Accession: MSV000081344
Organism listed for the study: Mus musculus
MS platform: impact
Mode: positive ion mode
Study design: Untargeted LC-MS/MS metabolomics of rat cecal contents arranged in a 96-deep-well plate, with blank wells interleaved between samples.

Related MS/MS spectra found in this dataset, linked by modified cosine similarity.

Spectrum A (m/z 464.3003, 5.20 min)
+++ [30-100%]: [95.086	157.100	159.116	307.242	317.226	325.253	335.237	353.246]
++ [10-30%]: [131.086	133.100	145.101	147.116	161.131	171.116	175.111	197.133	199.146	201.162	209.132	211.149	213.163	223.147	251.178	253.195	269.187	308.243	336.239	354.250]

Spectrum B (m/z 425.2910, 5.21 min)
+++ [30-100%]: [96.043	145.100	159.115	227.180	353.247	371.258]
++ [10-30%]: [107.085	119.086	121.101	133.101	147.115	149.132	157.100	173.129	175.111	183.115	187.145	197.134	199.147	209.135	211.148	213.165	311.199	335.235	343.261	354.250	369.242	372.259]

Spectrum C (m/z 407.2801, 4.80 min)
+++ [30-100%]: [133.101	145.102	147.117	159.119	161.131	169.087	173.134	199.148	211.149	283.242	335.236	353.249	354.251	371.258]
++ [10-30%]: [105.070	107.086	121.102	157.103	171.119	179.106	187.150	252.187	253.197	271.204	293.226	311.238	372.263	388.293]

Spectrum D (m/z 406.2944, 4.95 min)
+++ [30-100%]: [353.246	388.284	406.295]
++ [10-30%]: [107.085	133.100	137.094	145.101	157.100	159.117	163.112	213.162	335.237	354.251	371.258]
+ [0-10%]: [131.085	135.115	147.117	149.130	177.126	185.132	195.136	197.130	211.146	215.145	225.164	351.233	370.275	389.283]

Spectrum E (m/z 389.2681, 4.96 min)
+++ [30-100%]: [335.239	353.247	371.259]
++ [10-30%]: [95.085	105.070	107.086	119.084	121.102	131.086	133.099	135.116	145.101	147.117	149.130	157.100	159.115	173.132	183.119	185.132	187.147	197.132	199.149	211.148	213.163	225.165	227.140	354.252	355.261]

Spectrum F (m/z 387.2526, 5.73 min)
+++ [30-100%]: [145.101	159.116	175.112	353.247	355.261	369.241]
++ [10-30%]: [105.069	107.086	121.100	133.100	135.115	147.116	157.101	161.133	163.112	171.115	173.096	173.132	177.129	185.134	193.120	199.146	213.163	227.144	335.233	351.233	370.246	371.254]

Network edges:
E - F: 2.016 (+H2)
B - E: 36.023 (+H4O2)
A - E: 75.032 (+C2H5NO2)
D - E: 17.026 (+H3N)
C - E: 18.012 (+H2O)

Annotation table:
E: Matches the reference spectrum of 3alpha,6beta,7beta,12alpha-Tetrahydroxy-5beta-cholan-24-oic Acid. Formula C24H40O6, ion [M+H-2H2O]+, structure CC(CCC(=O)O)C1CCC2C3C(O)C(O)C4CC(O)CCC4(C)C3CC(O)C12C. Class: Lipids and lipid-like molecules / Steroids and steroid derivatives.
F: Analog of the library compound (COC(=O)CCC(C)C1CCC2C3CC(=O)C4CC(=O)CCC4(C)C3CCC12C); mass difference -16.0313, -CH4. So [M+H]+ of C24H34O4. The formula is firmer than the structure.
B: Ion formula probably C24H41O6+. Likely class: Steroids and steroid derivatives.
A: The ion is C26H42NO6+. Likely class: Steroids and steroid derivatives.
D: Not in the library, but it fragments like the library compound (CC(CCC(=O)O)C1CCC2C3CC(=O)C4CC(=O)CCC4(C)C3CCC12C) offset by +17.0265 = +H3N. That gives C24H40NO4+. The formula is firmer than the structure.
C: The ion is C24H39O5+. Likely class: Steroids and steroid derivatives.
